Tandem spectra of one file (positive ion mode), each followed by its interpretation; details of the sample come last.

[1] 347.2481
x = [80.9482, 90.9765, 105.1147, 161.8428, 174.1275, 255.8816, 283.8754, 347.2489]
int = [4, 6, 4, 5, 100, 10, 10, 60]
The ion is C24H31N2+. It comes off at 7.9 min.
Peaks: 347.2489: precursor; 174.1275: C12H16N+

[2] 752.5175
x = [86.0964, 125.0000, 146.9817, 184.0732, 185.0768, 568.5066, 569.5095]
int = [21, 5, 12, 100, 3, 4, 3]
Lipid PC 34:5 (C42H74NO8P, [M+H]+); chains and positions are not fixed. It comes off at 8.5 min.
Peaks: 184.0732: C5H15NO4P+; 125.0000: C2H6O4P+; 86.0964: C5H12N+

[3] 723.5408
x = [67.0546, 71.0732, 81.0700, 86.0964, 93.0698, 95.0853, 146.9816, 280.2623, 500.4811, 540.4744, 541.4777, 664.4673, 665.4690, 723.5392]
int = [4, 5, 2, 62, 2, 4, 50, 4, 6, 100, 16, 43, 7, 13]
The ion is C39H77N2NaO6P+. It comes off at 8.2 min.
Peaks: 723.5392: precursor; 664.4673: C36H68NNaO6P+ (loss of C3H9N); 540.4744: C34H63NNaO2+; 146.9816: C2H5NaO4P+; 86.0964: C5H12N+

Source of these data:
MS platform: Q Exactive
Sample metadata: method: Kinetex 1.3 um C18; run type: blank
Dataset: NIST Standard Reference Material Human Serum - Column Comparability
Tags: GNPS, NIST, Serum, Chromatography
